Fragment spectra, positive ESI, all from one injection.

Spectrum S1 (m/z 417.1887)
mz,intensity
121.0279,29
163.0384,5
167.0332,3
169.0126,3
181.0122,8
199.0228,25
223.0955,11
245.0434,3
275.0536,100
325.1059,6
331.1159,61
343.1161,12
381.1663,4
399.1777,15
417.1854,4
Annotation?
Ion C23H29O7+, likely [M+H]+ of C23H28O7; structure open. Elutes at 474 s.
Peak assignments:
  121.0279 C7H5O2+
  163.0384 C9H7O3+
  181.0122 C8H5O5+
  199.0228 C8H7O6+
  223.0955 C12H15O4+
  275.0536 C14H11O6+
  331.1159 C18H19O6+ (C5H10O lost)
  343.1161 C19H19O6+ (C4H10O lost)
  399.1777 C23H27O6+ (H2O lost)
  417.1854 precursor

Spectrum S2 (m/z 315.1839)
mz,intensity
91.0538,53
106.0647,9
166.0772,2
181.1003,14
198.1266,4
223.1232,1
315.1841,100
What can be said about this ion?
Ion formula C22H23N2+; adduct and structure open. Class: Benzene and substituted derivatives. Elutes at 478 s.
Peak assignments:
  91.0538 C7H7+
  106.0647 C7H8N+
  181.1003 C14H13+
  198.1266 C14H16N+
  315.1841 precursor

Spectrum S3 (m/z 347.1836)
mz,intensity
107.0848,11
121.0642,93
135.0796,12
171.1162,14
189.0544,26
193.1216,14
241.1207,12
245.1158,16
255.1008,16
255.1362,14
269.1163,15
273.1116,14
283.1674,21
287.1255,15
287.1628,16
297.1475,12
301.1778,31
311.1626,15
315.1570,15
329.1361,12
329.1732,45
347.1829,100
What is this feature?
Ion formula C20H27O5+; adduct and structure open. Elutes at 487 s.
Peak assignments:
  107.0848 C8H11+
  121.0642 C8H9O+
  135.0796 C9H11O+
  171.1162 C13H15+
  189.0544 C11H9O3+
  193.1216 C12H17O2+
  241.1207 C16H17O2+
  245.1158 C15H17O3+
  255.1362 C17H19O2+ (C3H8O3 lost)
  269.1163 C17H17O3+ (C3H10O2 lost)
  273.1116 C16H17O4+ (C4H10O lost)
  283.1674 C19H23O2+ (CH2O2 + H2O lost)
  287.1255 C17H19O4+ (C3H8O lost)
  287.1628 C18H23O3+ (C2H4O2 lost)
  297.1475 C19H21O3+ (CH6O2 lost)
  301.1778 C19H25O3+ (CH2O2 lost)
  311.1626 C20H23O3+ (2 H2O lost)
  315.1570 C19H23O4+ (CH4O lost)
  329.1732 C20H25O4+ (H2O lost)
  347.1829 precursor

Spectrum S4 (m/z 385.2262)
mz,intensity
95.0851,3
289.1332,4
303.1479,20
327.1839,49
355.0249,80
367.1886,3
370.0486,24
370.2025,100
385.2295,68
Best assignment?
Ion formula C26H29N2O+; adduct and structure open. Elutes at 489 s.
Peak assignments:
  289.1332 C19H17N2O+ (C7H12 lost)
  303.1479 C20H19N2O+ (C6H10 lost)
  327.1839 C23H23N2+ (C3H6O lost)
  370.2025 C25H26N2O+•
  385.2295 precursor

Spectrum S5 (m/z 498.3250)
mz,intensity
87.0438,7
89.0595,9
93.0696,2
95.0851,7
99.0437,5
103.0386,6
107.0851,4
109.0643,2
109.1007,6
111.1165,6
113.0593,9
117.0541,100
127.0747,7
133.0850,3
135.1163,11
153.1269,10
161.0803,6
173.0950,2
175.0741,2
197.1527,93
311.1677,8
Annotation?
Ion C23H48NO10+, likely [M+NH4]+ of C23H44O10; structure open. Class: Carboxylic acids and derivatives. Elutes at 490 s.
Peak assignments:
  87.0438 C4H7O2+
  89.0595 C4H9O2+
  95.0851 C7H11+
  99.0437 C5H7O2+
  103.0386 C4H7O3+
  109.1007 C8H13+
  111.1165 C8H15+
  113.0593 C6H9O2+
  117.0541 C5H9O3+
  127.0747 C7H11O2+
  135.1163 C10H15+
  153.1269 C10H17O+
  161.0803 C7H13O4+
  197.1527 C12H21O2+
  311.1677 C13H27O8+

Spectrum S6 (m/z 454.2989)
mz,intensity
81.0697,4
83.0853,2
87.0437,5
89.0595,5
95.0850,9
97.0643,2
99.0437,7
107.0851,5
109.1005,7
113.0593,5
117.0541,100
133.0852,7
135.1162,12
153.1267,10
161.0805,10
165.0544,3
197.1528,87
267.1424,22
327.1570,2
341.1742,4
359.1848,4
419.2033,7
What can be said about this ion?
Ion C21H44NO9+, likely [M+NH4]+ of C21H40O9; structure open. Elutes at 495 s.
Peak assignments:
  81.0697 C6H9+
  87.0437 C4H7O2+
  89.0595 C4H9O2+
  95.0850 C7H11+
  99.0437 C5H7O2+
  107.0851 C8H11+
  109.1005 C8H13+
  113.0593 C6H9O2+
  117.0541 C5H9O3+
  133.0852 C6H13O3+
  135.1162 C10H15+
  153.1267 C10H17O+
  161.0805 C7H13O4+
  197.1528 C12H21O2+
  267.1424 C11H23O7+

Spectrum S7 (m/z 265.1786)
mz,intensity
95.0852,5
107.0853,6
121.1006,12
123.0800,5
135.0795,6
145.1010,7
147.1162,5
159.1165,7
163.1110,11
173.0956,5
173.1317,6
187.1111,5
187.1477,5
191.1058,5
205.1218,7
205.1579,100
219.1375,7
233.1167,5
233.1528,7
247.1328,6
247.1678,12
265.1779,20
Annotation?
Ion formula C16H25O3+; adduct and structure open. Elutes at 496 s.
Peak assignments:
  95.0852 C7H11+
  107.0853 C8H11+
  121.1006 C9H13+
  123.0800 C8H11O+
  135.0795 C9H11O+
  145.1010 C11H13+
  147.1162 C11H15+
  159.1165 C12H15+
  163.1110 C11H15O+
  173.1317 C13H17+ (C3H8O3 lost)
  187.1111 C13H15O+ (C3H10O2 lost)
  187.1477 C14H19+ (C2H6O3 lost)
  191.1058 C12H15O2+ (C4H10O lost)
  205.1218 C13H17O2+ (C3H8O lost)
  205.1579 C14H21O+ (C2H4O2 lost)
  219.1375 C14H19O2+ (C2H6O lost)
  233.1528 C15H21O2+ (CH4O lost)
  247.1678 C16H23O2+ (H2O lost)
  265.1779 precursor

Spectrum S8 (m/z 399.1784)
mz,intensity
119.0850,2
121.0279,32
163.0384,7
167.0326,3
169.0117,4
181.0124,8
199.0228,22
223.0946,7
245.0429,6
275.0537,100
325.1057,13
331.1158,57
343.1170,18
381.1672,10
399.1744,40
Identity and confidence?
Ion formula C23H27O6+; adduct and structure open. Elutes at 497 s.
Peak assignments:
  121.0279 C7H5O2+
  163.0384 C9H7O3+
  169.0117 C7H5O5+
  181.0124 C8H5O5+
  199.0228 C8H7O6+
  245.0429 C13H9O5+
  275.0537 C14H11O6+
  325.1057 C19H17O5+ (C4H10O lost)
  331.1158 C18H19O6+ (C5H8 lost)
  343.1170 C19H19O6+ (C4H8 lost)
  381.1672 C23H25O5+ (H2O lost)
  399.1744 precursor

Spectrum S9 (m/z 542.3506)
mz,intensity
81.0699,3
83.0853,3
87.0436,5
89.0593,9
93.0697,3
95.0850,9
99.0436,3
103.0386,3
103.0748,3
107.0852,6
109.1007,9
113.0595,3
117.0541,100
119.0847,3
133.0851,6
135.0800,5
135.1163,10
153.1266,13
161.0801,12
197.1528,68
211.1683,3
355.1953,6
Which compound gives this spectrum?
Ion C25H52NO11+, likely [M+NH4]+ of C25H48O11; structure open. Elutes at 498 s.
Peak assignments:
  87.0436 C4H7O2+
  89.0593 C4H9O2+
  95.0850 C7H11+
  107.0852 C8H11+
  109.1007 C8H13+
  117.0541 C5H9O3+
  133.0851 C6H13O3+
  135.0800 C9H11O+
  135.1163 C10H15+
  153.1266 C10H17O+
  161.0801 C7H13O4+
  197.1528 C12H21O2+
  355.1953 C15H31O9+

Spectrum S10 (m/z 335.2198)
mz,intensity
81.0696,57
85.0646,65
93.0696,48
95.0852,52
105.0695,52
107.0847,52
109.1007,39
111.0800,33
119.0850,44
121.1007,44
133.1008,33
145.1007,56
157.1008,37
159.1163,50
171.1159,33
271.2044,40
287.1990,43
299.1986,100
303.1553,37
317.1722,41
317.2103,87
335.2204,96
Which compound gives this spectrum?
Level 3: related to the [M+H]+ ion of Verrucarol, CC1=CC2OC3CC(O)C(C)(C2(CO)CC1)C31CO1, with +C5H8 (+68.0626 Da). Ion C20H31O4+, neutral C20H30O4. The scaffold is a hypothesis. Elutes at 501 s.
Peak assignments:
  81.0696 C6H9+
  93.0696 C7H9+
  95.0852 C7H11+
  105.0695 C8H9+
  107.0847 C8H11+
  109.1007 C8H13+
  119.0850 C9H11+
  121.1007 C9H13+
  133.1008 C10H13+
  145.1007 C11H13+
  157.1008 C12H13+
  159.1163 C12H15+
  171.1159 C13H15+
  271.2044 C19H27O+ (CH2O2 + H2O lost)
  287.1990 C19H27O2+ (CH4O2 lost)
  299.1986 C20H27O2+ (2 H2O lost)
  317.2103 C20H29O3+ (H2O lost)
  335.2204 precursor

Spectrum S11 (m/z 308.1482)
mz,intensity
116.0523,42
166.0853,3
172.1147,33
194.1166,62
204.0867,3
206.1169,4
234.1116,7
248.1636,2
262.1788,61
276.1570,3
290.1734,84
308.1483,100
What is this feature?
No confident match or formula. Elutes at 502 s.

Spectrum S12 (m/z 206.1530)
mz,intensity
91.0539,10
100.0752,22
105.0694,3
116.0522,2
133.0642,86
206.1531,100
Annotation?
Ion C13H20NO+, likely [M+H]+ of C13H19NO; structure open. Class: Benzene and substituted derivatives. Elutes at 505 s.
Peak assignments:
  91.0539 C7H7+
  100.0752 C5H10NO+
  133.0642 C9H9O+ (C4H11N lost)
  206.1531 precursor

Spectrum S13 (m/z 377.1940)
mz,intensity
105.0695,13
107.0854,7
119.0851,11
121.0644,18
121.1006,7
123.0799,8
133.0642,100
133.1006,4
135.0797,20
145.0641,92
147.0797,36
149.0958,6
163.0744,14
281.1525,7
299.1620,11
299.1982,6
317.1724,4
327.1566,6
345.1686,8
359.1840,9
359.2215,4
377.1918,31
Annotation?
Ion formula C21H29O6+; adduct and structure open. Elutes at 509 s.
Peak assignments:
  105.0695 C8H9+
  107.0854 C8H11+
  119.0851 C9H11+
  121.0644 C8H9O+
  121.1006 C9H13+
  123.0799 C8H11O+
  133.0642 C9H9O+
  133.1006 C10H13+
  135.0797 C9H11O+
  145.0641 C10H9O+
  147.0797 C10H11O+
  149.0958 C10H13O+
  163.0744 C10H11O2+
  281.1525 C19H21O2+ (C2H8O4 lost)
  299.1620 C19H23O3+ (C2H6O3 lost)
  299.1982 C20H27O2+ (CH2O4 lost)
  317.1724 C19H25O4+ (C2H4O2 lost)
  327.1566 C20H23O4+ (CH6O2 lost)
  345.1686 C20H25O5+ (CH4O lost)
  359.1840 C21H27O5+ (H2O lost)
  377.1918 precursor

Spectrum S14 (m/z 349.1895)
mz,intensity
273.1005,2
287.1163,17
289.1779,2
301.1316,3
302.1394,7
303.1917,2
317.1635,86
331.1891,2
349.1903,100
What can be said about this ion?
Ion C22H25N2O2+, likely [M+H]+ of C22H24N2O2; structure open. Elutes at 509 s.
Peak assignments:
  287.1163 C19H15N2O+ (C3H10O lost)
  317.1635 C21H21N2O+ (CH4O lost)
  349.1903 precursor

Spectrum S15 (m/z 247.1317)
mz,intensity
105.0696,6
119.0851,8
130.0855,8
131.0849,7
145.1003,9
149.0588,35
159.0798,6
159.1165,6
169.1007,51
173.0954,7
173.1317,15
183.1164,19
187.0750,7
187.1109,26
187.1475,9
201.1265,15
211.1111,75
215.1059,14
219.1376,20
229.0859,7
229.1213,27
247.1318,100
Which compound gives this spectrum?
Ion formula C15H19O3+; adduct and structure open. Elutes at 514 s.
Peak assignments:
  105.0696 C8H9+
  119.0851 C9H11+
  131.0849 C10H11+
  145.1003 C11H13+
  149.0588 C9H9O2+ (C6H10O lost)
  159.0798 C11H11O+ (C4H8O2 lost)
  159.1165 C12H15+ (C3H4O3 lost)
  169.1007 C13H13+ (C2H6O3 lost)
  173.0954 C12H13O+ (C3H6O2 lost)
  173.1317 C13H17+ (C2H2O3 lost)
  183.1164 C14H15+ (CH2O2 + H2O lost)
  187.0750 C12H11O2+ (C3H8O lost)
  187.1109 C13H15O+ (C2H4O2 lost)
  201.1265 C14H17O+ (CH2O2 lost)
  211.1111 C15H15O+ (2 H2O lost)
  215.1059 C14H15O2+ (CH4O lost)
  219.1376 C14H19O2+ (CO lost)
  229.1213 C15H17O2+ (H2O lost)
  247.1318 precursor

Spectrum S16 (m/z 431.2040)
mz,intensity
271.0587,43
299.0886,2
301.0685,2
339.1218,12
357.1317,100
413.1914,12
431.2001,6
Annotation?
Ion C24H31O7+, likely [M+H]+ of C24H30O7; structure open. Elutes at 518 s.
Peak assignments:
  271.0587 C15H11O5+
  357.1317 C20H21O6+ (C4H10O lost)
  431.2001 precursor

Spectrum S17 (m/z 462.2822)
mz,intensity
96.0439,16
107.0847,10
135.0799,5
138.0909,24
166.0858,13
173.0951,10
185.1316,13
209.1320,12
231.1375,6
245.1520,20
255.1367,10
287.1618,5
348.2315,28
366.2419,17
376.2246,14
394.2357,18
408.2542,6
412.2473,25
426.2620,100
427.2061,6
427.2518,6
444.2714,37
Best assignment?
Ion formula C26H40NO6+; adduct and structure open. Elutes at 520 s.
Peak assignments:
  96.0439 C5H6NO+
  107.0847 C8H11+
  135.0799 C9H11O+
  138.0909 C8H12NO+
  166.0858 C9H12NO2+
  173.0951 C12H13O+
  185.1316 C14H17+
  209.1320 C16H17+
  231.1375 C15H19O2+
  245.1520 C16H21O2+
  255.1367 C17H19O2+
  348.2315 C24H30NO+
  366.2419 C24H32NO2+ (C2H8O4 lost)
  376.2246 C25H30NO2+ (CH10O4 lost)
  394.2357 C25H32NO3+ (CH8O3 lost)
  412.2473 C25H34NO4+ (CH6O2 lost)
  426.2620 C26H36NO4+ (2 H2O lost)
  444.2714 C26H38NO5+ (H2O lost)

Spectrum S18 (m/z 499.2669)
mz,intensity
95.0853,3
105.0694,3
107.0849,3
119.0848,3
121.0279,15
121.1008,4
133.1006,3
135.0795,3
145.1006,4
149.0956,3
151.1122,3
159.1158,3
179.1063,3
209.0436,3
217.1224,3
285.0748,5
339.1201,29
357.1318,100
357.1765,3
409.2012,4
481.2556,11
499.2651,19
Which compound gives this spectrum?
Ion formula C29H39O7+; adduct and structure open. Elutes at 520 s.
Peak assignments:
  121.0279 C7H5O2+
  145.1006 C11H13+
  285.0748 C16H13O5+
  339.1201 C20H19O5+
  357.1318 C20H21O6+
  481.2556 C29H37O6+ (H2O lost)
  499.2651 precursor

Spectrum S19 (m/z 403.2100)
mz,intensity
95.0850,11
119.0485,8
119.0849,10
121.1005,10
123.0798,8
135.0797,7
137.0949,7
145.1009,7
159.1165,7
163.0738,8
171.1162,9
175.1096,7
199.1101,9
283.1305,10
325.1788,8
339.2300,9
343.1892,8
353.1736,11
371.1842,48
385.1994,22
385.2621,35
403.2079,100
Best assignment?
Ion formula C23H31O6+; adduct and structure open. Elutes at 521 s.
Peak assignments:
  95.0850 C7H11+
  119.0485 C8H7O+
  119.0849 C9H11+
  121.1005 C9H13+
  123.0798 C8H11O+
  135.0797 C9H11O+
  137.0949 C9H13O+
  145.1009 C11H13+
  159.1165 C12H15+
  163.0738 C10H11O2+
  171.1162 C13H15+
  199.1101 C14H15O+
  325.1788 C21H25O3+ (C2H6O3 lost)
  343.1892 C21H27O4+ (C2H4O2 lost)
  353.1736 C22H25O4+ (CH6O2 lost)
  371.1842 C22H27O5+ (CH4O lost)
  385.1994 C23H29O5+ (H2O lost)
  403.2079 precursor

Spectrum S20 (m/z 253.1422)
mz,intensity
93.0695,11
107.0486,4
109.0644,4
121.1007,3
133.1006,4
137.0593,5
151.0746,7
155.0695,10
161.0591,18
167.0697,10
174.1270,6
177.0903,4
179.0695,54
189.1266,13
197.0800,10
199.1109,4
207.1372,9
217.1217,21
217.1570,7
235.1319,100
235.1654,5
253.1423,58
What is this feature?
Ion C14H21O4+, likely [M+H]+ of C14H20O4; structure open. Elutes at 525 s.
Peak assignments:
  93.0695 C7H9+
  107.0486 C7H7O+
  137.0593 C8H9O2+
  151.0746 C9H11O2+
  155.0695 C8H11O3+ (C6H10O lost)
  167.0697 C9H11O3+ (C5H10O lost)
  179.0695 C10H11O3+ (C4H10O lost)
  189.1266 C13H17O+ (CH2O2 + H2O lost)
  197.0800 C10H13O4+ (C4H8 lost)
  207.1372 C13H19O2+ (CH2O2 lost)
  217.1217 C14H17O2+ (2 H2O lost)
  235.1319 C14H19O3+ (H2O lost)
  253.1423 precursor

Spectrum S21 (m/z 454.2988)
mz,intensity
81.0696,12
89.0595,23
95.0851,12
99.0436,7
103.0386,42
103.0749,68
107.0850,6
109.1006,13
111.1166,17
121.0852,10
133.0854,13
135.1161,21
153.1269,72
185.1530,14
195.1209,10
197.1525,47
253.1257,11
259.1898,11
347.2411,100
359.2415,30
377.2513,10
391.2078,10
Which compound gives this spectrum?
Ion C21H44NO9+, likely [M+NH4]+ of C21H40O9; structure open. Elutes at 526 s.
Peak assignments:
  81.0696 C6H9+
  89.0595 C4H9O2+
  95.0851 C7H11+
  99.0436 C5H7O2+
  103.0386 C4H7O3+
  103.0749 C5H11O2+
  107.0850 C8H11+
  109.1006 C8H13+
  111.1166 C8H15+
  121.0852 C5H13O3+
  133.0854 C6H13O3+
  135.1161 C10H15+
  153.1269 C10H17O+
  185.1530 C11H21O2+
  195.1209 C8H19O5+
  197.1525 C12H21O2+
  259.1898 C14H27O4+
  347.2411 C18H35O6+
  359.2415 C19H35O6+ (C2H9NO3 lost)
  377.2513 C19H37O7+ (C2H7NO2 lost)

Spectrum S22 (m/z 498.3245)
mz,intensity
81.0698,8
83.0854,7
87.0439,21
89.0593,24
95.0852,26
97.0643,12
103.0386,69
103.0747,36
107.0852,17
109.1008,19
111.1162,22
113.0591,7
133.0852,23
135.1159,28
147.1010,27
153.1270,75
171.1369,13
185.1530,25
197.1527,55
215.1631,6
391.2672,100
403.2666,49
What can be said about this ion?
Ion C23H48NO10+, likely [M+NH4]+ of C23H44O10; structure open. Elutes at 528 s.
Peak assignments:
  81.0698 C6H9+
  83.0854 C6H11+
  87.0439 C4H7O2+
  89.0593 C4H9O2+
  95.0852 C7H11+
  97.0643 C6H9O+
  103.0386 C4H7O3+
  103.0747 C5H11O2+
  107.0852 C8H11+
  109.1008 C8H13+
  111.1162 C8H15+
  113.0591 C6H9O2+
  133.0852 C6H13O3+
  135.1159 C10H15+
  147.1010 C7H15O3+
  153.1270 C10H17O+
  171.1369 C10H19O2+
  185.1530 C11H21O2+
  197.1527 C12H21O2+
  215.1631 C12H23O3+
  391.2672 C20H39O7+
  403.2666 C21H39O7+ (C2H9NO3 lost)

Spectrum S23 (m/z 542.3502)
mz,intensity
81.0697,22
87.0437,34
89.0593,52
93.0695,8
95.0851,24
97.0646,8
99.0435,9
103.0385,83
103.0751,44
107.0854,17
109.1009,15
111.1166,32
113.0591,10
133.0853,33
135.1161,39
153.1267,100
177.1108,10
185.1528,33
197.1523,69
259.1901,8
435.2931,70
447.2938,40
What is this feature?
Ion C25H52NO11+, likely [M+NH4]+ of C25H48O11; structure open. Elutes at 530 s.
Peak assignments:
  81.0697 C6H9+
  87.0437 C4H7O2+
  89.0593 C4H9O2+
  93.0695 C7H9+
  95.0851 C7H11+
  97.0646 C6H9O+
  99.0435 C5H7O2+
  103.0385 C4H7O3+
  103.0751 C5H11O2+
  107.0854 C8H11+
  109.1009 C8H13+
  111.1166 C8H15+
  113.0591 C6H9O2+
  133.0853 C6H13O3+
  135.1161 C10H15+
  153.1267 C10H17O+
  177.1108 C8H17O4+
  185.1528 C11H21O2+
  197.1523 C12H21O2+
  259.1901 C14H27O4+
  435.2931 C22H43O8+
  447.2938 C23H43O8+ (C2H9NO3 lost)

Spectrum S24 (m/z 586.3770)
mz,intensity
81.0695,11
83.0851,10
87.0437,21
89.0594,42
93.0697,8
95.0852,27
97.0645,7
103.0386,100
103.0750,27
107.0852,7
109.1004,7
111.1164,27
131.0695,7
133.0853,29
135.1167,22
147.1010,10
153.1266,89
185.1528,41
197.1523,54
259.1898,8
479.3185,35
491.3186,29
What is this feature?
Ion C27H56NO12+, likely [M+NH4]+ of C27H52O12; structure open. Elutes at 532 s.
Peak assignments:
  81.0695 C6H9+
  83.0851 C6H11+
  87.0437 C4H7O2+
  89.0594 C4H9O2+
  93.0697 C7H9+
  95.0852 C7H11+
  97.0645 C6H9O+
  103.0386 C4H7O3+
  103.0750 C5H11O2+
  107.0852 C8H11+
  109.1004 C8H13+
  111.1164 C8H15+
  131.0695 C6H11O3+
  133.0853 C6H13O3+
  135.1167 C10H15+
  147.1010 C7H15O3+
  153.1266 C10H17O+
  185.1528 C11H21O2+
  197.1523 C12H21O2+
  259.1898 C14H27O4+
  479.3185 C24H47O9+
  491.3186 C25H47O9+ (C2H9NO3 lost)

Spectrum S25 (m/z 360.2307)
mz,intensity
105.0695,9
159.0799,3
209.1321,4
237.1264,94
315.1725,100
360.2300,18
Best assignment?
Ion formula C25H30NO+; adduct and structure open. Class: Benzene and substituted derivatives. Elutes at 540 s.
Peak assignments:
  105.0695 C8H9+
  237.1264 C17H17O+
  315.1725 C23H23O+ (C2H7N lost)
  360.2300 precursor

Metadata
Source given for the study: environmental samples
Mass spectrometer: Q Exactive
Extract: solid phase extraction (PPL), methanol
Method: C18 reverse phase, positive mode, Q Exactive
Material: soil dissolved organic matter
Data set: Soil DOM
Repository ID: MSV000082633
